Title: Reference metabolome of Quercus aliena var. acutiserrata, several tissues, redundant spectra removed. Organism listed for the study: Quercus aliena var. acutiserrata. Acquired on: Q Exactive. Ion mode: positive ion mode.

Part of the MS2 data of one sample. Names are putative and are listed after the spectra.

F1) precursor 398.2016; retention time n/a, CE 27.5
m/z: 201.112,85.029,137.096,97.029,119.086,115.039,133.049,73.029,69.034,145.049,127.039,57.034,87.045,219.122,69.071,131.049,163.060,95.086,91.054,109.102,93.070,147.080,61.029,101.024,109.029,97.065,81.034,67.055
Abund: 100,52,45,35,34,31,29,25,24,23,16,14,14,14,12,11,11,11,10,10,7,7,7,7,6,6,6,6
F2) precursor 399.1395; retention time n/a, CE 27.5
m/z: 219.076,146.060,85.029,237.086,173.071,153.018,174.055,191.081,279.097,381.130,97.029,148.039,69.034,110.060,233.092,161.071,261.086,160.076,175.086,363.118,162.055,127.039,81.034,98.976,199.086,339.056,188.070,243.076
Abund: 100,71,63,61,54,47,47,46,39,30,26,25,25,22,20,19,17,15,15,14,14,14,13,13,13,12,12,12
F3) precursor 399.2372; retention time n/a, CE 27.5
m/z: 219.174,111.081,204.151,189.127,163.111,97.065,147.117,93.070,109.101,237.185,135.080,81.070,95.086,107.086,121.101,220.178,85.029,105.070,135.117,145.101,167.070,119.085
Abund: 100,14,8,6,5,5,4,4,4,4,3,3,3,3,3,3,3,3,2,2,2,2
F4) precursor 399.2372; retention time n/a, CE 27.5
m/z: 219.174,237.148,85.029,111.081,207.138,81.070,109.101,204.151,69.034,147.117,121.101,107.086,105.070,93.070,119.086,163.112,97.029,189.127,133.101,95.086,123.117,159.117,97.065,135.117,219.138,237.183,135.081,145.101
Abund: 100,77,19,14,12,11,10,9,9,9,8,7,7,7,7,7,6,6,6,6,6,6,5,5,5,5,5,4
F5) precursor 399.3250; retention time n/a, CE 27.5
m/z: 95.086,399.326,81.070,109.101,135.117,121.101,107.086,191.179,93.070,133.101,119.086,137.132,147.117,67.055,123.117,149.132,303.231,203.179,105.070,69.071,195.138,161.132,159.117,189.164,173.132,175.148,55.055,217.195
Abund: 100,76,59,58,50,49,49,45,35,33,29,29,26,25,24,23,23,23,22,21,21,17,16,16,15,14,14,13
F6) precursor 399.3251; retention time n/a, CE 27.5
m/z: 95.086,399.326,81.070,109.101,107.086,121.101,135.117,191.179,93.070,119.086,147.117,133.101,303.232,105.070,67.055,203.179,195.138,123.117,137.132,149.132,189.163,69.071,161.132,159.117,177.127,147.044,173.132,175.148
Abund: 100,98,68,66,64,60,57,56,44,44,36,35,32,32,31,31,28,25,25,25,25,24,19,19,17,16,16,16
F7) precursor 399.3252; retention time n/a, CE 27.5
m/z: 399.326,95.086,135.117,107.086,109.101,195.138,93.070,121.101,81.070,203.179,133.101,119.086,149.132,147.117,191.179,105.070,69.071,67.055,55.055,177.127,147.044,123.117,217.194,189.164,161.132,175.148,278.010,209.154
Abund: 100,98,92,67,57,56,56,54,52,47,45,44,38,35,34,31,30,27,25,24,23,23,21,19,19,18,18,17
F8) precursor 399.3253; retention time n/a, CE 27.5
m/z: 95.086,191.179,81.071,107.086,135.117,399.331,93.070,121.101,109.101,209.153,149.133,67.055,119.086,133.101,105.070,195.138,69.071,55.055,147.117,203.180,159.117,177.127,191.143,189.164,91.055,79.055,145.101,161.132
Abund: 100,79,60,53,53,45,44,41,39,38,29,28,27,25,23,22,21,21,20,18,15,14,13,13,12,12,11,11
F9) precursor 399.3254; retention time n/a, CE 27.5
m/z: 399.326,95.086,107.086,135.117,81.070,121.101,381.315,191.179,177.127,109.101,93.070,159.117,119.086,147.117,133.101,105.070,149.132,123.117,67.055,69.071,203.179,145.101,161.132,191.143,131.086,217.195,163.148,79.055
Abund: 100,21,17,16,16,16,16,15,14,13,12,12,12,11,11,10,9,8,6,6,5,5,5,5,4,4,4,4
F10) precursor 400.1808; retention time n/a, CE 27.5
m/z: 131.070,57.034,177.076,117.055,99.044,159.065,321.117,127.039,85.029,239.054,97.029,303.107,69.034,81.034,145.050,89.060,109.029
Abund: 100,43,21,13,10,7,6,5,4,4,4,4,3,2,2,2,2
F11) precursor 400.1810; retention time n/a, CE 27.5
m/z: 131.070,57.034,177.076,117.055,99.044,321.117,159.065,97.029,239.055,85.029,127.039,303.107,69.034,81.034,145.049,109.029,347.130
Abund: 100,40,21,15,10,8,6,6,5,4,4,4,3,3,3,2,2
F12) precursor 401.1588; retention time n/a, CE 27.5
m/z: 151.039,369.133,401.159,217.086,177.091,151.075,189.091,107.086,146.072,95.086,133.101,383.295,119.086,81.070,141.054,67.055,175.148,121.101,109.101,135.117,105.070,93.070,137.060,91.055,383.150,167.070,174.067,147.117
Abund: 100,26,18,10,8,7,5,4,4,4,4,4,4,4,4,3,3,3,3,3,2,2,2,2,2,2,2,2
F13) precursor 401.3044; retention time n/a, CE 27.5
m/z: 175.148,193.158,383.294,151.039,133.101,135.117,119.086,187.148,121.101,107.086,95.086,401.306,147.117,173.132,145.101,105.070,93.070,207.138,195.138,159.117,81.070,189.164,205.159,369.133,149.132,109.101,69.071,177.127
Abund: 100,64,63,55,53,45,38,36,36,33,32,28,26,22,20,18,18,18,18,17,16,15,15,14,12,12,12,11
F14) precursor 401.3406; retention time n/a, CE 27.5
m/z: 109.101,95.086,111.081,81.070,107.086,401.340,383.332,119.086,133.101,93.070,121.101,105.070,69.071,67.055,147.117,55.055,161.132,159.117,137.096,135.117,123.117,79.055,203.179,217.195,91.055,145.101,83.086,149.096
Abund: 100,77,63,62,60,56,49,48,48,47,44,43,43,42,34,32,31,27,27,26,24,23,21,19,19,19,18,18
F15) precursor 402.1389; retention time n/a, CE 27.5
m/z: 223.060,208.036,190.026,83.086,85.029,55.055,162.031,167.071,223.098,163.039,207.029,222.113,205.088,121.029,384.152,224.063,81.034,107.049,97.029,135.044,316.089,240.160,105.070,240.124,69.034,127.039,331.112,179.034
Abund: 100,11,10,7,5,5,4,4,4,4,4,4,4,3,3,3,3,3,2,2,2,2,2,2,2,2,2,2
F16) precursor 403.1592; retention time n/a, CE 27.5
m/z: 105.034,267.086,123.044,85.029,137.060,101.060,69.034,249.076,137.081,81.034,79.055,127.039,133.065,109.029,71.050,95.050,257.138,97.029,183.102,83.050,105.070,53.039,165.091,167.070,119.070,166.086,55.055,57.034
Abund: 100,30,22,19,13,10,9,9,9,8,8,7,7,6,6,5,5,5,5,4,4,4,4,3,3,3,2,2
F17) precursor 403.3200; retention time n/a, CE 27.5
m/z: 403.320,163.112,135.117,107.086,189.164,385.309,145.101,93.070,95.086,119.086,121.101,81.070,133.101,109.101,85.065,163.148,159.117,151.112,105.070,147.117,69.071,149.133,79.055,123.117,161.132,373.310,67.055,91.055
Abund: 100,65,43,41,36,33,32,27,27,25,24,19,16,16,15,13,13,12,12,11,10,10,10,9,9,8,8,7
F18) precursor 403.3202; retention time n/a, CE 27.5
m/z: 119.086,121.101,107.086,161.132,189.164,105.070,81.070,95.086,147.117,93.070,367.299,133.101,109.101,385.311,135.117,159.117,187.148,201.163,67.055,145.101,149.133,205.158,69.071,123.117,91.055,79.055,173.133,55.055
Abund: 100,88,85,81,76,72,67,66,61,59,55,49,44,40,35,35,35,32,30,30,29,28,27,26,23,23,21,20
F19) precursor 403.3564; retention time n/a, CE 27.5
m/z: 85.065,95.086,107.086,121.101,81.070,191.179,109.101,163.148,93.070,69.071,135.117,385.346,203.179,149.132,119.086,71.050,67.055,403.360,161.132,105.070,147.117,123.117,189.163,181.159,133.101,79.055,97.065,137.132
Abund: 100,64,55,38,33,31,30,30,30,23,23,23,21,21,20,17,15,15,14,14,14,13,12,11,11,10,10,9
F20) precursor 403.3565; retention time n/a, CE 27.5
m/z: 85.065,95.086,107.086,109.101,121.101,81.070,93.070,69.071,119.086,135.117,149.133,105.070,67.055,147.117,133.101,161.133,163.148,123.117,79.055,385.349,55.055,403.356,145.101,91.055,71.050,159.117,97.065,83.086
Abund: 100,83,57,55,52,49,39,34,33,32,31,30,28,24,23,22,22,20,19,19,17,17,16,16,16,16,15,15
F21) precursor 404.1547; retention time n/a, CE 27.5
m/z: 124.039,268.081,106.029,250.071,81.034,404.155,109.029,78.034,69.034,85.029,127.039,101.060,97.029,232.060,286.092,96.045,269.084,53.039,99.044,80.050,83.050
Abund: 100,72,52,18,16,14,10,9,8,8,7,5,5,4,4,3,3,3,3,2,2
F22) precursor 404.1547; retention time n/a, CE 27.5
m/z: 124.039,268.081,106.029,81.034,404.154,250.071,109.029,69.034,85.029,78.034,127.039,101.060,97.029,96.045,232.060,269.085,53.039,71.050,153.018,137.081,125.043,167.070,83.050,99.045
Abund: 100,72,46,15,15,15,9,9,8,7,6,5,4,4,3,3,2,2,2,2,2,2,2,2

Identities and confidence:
F1 (398.2016): Likely formula C16H28O10 ([M+NH4]+, ion C16H32NO10+).
F2 (399.1395): Likely formula C17H22N2O9 ([M+H]+, ion C17H23N2O9+).
F3 (399.2372): Assigned ions: 219.174 C15H23O+, 189.127 C13H17O+, 163.111 C11H15O+, 111.081 C7H11O+. Likely formula C21H34O7 ([M+H]+, ion C21H35O7+). Likely class: Prenol lipids.
F4 (399.2372): Likely formula C21H34O7 ([M+H]+, ion C21H35O7+). Likely class: Prenol lipids.
F5 (399.3250): Peaks explained: 135.117 C10H15+, 121.101 C9H13+, 109.101 C8H13+, 107.086 C8H11+, 95.086 C7H11+, 81.070 C6H9+. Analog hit: Katonic acid methyl ester | COC(=O)C1(C)CCC2(C)CCC3(C)C(=CCC4C5(C)CCC(O)C(C)(C)C5CCC43C)C2C1 | [M+H-H2O]+ | delta -54.0470 | -C4H6. That gives C27H43O2+. Treat the relationship as a lead only.
F6 (399.3251): Assigned ions: 95.086 C7H11+, 81.070 C6H9+. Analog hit: Katonic acid methyl ester | COC(=O)C1(C)CCC2(C)CCC3(C)C(=CCC4C5(C)CCC(O)C(C)(C)C5CCC43C)C2C1 | [M+H-H2O]+ | delta -54.0470 | -C4H6. That gives C27H43O2+. The formula is firmer than the structure.
F7 (399.3252): Peaks explained: 195.138 C12H19O2+, 135.117 C10H15+, 109.101 C8H13+, 107.086 C8H11+, 95.086 C7H11+, 93.070 C7H9+. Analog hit: Obeticholic acid | CCC1C(O)C2C3CCC(C(C)CCC(=O)O)C3(C)CCC2C2(C)CCC(O)CC12 | [M+H-2H2O]+ | delta +14.0157 | +CH2. That gives C27H43O2+. Reads as one more CH2 (methylated form or homolog). Treat the relationship as a lead only.
F8 (399.3253): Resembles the [M+H-2H2O]+ spectrum of Obeticholic acid (CCC1C(O)C2C3CCC(C(C)CCC(=O)O)C3(C)CCC2C2(C)CCC(O)CC12, m/z 385.3101); the precursor differs by +CH2. Ion formula C27H43O2+. Likely change: one more CH2 (methylated form or homolog). The link is tentative.
F9 (399.3254): Main product ions: 381.315 C27H41O+, 135.117 C10H15+, 121.101 C9H13+, 107.086 C8H11+, 95.086 C7H11+, 81.070 C6H9+. Composition C27H43O2+; not identified further. Likely class: Steroids and steroid derivatives.
F10 (400.1808): Fragment formulas: 177.076 C7H13O5+, 159.065 C7H11O4+, 131.070 C6H11O3+, 117.055 C5H9O3+, 99.044 C5H7O2+, 57.034 C3H5O+. Likely formula C15H26O11 ([M+NH4]+, ion C15H30NO11+).
F11 (400.1810): Main product ions: 131.070 C6H11O3+, 57.034 C3H5O+. Likely formula C15H26O11 ([M+NH4]+, ion C15H30NO11+).
F12 (401.1588): Assigned ions: 369.133 C21H21O6+, 217.086 C13H13O3+, 177.091 C11H13O2+, 151.039 C8H7O3+. Likely formula C22H24O7 ([M+H]+, ion C22H25O7+).
F13 (401.3044): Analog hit: ChenoDeoxyCholic acid | CC(CCC(=O)O)C1CCC2C3C(O)CC4CC(O)CCC4(C)C3CCC12C | [M+H-H2O]+ | delta +26.0157 | +C2H2. That gives C26H41O3+. The link is tentative.
F14 (401.3406): Composition C27H45O2+; not identified further.
F15 (402.1389): Level 3: C17H20O10 | [M+NH4]+ | 6,7-dimethoxy-8-[(2S,3R,4S,5S,6R)-3,4,5-trihydroxy-6-(hydroxymethyl)oxan-2-yl]oxychromen-2-one or isomer | COc1cc2ccc(=O)oc2c(OC2OC(CO)C(O)C(O)C2O)c1OC Ambiguous: Calycanthoside (COc1cc2ccc(=O)oc2c(OC)c1OC1OC(CO)C(O)C(O)C1O) fits too. (Phenylpropanoids and polyketides / Coumarins and derivatives)
F16 (403.1592): Fragments: 267.086 C13H15O6+, 123.044 C7H7O2+, 105.034 C7H5O+, 85.029 C4H5O2+. Likely formula C18H26O10 ([M+H]+, ion C18H27O10+). Likely class: Fatty Acyls.
Structure candidates for C18H26O10 [M+H]+, most likely first: 19% CC(O)(COC1OC(COC(=O)c2ccccc2)C(O)C(O)C1O)C(O)CO (in silico) | 81% not listed
F17 (403.3200): Peaks explained: 189.164 C14H21+, 163.112 C11H15O+, 135.117 C10H15+, 107.086 C8H11+. Composition C26H43O3+; not identified further.
F18 (403.3202): Composition C26H43O3+; not identified further.
F19 (403.3564): Peaks explained: 121.101 C9H13+, 107.086 C8H11+, 95.086 C7H11+, 85.065 C5H9O+. Composition C27H47O2+; not identified further.
F20 (403.3565): Fragments: 95.086 C7H11+, 85.065 C5H9O+. Composition C27H47O2+; not identified further.
F21 (404.1547): Assigned ions: 268.081 C12H14NO6+, 124.039 C6H6NO2+, 109.029 C6H5O2+, 106.029 C6H4NO+, 81.034 C5H5O+, 78.034 C5H4N+. Likely formula C17H25NO10 ([M+H]+, ion C17H26NO10+).
F22 (404.1547): Composition C17H26NO10+; not identified further.
